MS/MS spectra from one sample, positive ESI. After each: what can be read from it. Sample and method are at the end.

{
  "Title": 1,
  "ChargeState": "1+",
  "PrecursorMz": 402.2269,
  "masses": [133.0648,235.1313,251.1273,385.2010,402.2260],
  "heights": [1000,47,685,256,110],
  "label": ["C9H9O+","","C14H19O4+ loss of C9H13NO","C23H29O5+ loss of NH3","C23H32NO5+ (precursor)"]
}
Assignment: Best ion formula, uncertain: C23H32NO5+. tR 55 s.

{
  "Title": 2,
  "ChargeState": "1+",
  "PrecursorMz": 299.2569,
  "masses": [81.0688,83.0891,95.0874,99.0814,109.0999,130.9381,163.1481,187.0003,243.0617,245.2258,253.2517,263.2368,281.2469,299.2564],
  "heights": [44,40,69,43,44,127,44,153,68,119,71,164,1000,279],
  "label": ["","","","C6H11O+","","","C12H19+ loss of C6H16O3","","","C18H29+ loss of 3 H2O","C17H33O+ loss of CH2O2","C18H31O+ loss of 2 H2O","C18H33O2+ loss of H2O","C18H35O3+ (precursor)"]
}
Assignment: Level 3: related to FA 18:2;O, with +H2 (+2.0157 Da). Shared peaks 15, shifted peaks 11. So [M+H]+ of C18H34O3. The link is tentative. tR 60 s.

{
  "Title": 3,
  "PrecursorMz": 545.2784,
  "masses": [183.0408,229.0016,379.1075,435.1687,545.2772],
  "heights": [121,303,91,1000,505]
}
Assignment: No confident match or formula. tR 180 s.

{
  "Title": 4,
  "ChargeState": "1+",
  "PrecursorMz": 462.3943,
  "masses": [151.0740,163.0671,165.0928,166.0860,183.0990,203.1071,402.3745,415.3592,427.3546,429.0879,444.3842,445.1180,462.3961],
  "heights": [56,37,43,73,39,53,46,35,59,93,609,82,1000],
  "label": ["","","","C9H12NO2+","","C13H15O2+","C27H48NO+ loss of C2H4O2","C28H47O2+ loss of CH5NO","","","C29H50NO2+ loss of H2O","","C29H52NO3+ (precursor)"]
}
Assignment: Ion formula C29H52NO3+; adduct and structure open. tR 242 s.

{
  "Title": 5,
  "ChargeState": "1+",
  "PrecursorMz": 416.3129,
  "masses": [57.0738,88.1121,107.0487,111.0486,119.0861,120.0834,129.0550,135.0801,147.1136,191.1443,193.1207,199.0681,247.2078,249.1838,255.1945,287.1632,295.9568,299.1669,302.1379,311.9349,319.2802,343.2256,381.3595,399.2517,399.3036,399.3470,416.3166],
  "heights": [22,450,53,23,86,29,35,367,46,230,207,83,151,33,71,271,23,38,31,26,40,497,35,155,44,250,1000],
  "label": ["","","C7H7O+","","C9H11+","","C6H9O3+","C9H11O+","","","","","","C16H25O2+ loss of C10H17NO","C15H27O3+ loss of C11H15N","C18H23O3+ loss of C8H19N","","","","","","C22H31O3+ loss of C4H11N","","","","","C26H42NO3+ (precursor)"]
}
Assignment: Ion formula C26H42NO3+; adduct and structure open. Likely class: Benzene and substituted derivatives. tR 259 s.

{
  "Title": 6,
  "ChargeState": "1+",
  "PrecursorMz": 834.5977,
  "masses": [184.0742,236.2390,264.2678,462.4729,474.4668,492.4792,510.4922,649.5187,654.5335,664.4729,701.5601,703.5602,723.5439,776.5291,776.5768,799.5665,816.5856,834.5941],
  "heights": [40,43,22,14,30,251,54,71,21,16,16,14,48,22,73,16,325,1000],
  "label": ["","","C18H34N+","","C32H60NO+","C32H62NO2+","","","C38H72NO7+ loss of C6H12O6","","","","C42H75O9+ loss of C2H9NO4","","","","C44H82NO12+ loss of H2O","C44H84NO13+ (precursor)"]
}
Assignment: Likely formula C44H83NO13 ([M+H]+, ion C44H84NO13+). Likely class: Sphingolipids. tR 312 s.

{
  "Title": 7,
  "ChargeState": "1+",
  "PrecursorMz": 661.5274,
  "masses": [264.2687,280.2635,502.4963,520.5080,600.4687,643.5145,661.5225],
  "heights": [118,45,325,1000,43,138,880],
  "label": ["C18H34N+","C18H34NO+","C34H64NO+ loss of C2H10NO5P","C34H66NO2+ loss of C2H8NO4P","","","C36H74N2O6P+ (precursor)"]
}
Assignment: Tentative: PE-Cer 34:1;O2 (C36H73N2O6P, [M+H]+). Sum composition; the individual chains are not resolved. Belongs to ceramide phosphoethanolamine. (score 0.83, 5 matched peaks). tR 353 s.

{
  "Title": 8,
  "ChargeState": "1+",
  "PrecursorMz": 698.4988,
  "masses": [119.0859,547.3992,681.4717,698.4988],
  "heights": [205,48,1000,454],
  "label": ["C9H11+","C33H55O6+ loss of C9H13NO","C42H65O7+ loss of NH3","C42H68NO7+ (precursor)"]
}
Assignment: Best ion formula, uncertain: C42H68NO7+. tR 366 s.

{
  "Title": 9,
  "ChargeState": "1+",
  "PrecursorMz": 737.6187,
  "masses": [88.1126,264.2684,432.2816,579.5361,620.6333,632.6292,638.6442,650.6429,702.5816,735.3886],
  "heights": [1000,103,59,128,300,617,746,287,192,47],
  "label": ["C5H14N+","C18H34N+","","C37H71O4+ loss of C10H10N2","","C46H80+•","","","C47H76NO3+ loss of H2O + NH3",""]
}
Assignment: Ion formula C47H81N2O4+; adduct and structure open. Another ion of the same compound would help confirm this. tR 528 s.

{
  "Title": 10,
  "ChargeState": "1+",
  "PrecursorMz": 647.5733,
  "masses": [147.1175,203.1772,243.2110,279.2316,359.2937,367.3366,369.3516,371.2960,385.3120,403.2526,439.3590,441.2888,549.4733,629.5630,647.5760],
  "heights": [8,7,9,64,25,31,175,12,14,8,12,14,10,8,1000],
  "label": ["C11H15+","","C18H27+","C18H31O2+","C24H39O2+","C27H43+","C27H45+","C25H39O2+","C26H41O2+","","C30H47O2+","","","C45H73O+ loss of H2O","C45H75O2+ (precursor)"]
}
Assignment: Ion formula C45H75O2+; adduct and structure open. Likely class: Steroids and steroid derivatives. tR 555 s.

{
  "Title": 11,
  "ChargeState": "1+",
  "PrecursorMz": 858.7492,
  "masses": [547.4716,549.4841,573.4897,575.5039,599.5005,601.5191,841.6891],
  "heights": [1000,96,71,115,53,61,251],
  "label": ["C35H63O4+","","C37H65O4+","C37H67O4+","C39H67O4+","C39H69O4+",""]
}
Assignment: Likely formula C54H96O6 ([M+NH4]+, ion C54H100NO6+). Likely class: Glycerolipids. tR 563 s.

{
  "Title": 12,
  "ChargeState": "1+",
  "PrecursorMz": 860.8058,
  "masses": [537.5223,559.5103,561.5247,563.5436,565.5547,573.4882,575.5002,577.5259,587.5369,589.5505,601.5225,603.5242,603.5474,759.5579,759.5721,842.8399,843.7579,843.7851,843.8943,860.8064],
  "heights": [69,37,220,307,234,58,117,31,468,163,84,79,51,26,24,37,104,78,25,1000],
  "label": ["C35H69O3+","C37H67O3+","C37H69O3+","","C37H73O3+","","","","C39H71O3+","","","C38H69NO4+•","","","","","","C55H103O5+ loss of NH3","","C55H106NO5+ (precursor)"]
}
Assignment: Ion formula C55H106NO5+; adduct and structure open. Another ion of the same compound would help confirm this. tR 647 s.

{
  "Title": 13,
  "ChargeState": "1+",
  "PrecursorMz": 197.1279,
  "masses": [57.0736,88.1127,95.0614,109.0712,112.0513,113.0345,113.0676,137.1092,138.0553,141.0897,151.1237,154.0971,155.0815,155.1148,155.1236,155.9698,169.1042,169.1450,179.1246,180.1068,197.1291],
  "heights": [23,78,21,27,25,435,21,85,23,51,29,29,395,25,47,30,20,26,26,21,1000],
  "label": ["","C5H14N+ loss of C5H3NO2","C5H7N2+ loss of C5H10O2","","","C4H5N2O2+ loss of C6H12","","","C7H8NO2+ loss of C3H9N","","C9H15N2+ loss of CH2O2","","C7H11N2O2+ loss of C3H6","","","","","","","","C10H17N2O2+ (precursor)"]
}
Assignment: Likely formula C10H16N2O2 ([M+H]+, ion C10H17N2O2+). tR 1071 s.

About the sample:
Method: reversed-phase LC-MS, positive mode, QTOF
Run type: pooled QC
Data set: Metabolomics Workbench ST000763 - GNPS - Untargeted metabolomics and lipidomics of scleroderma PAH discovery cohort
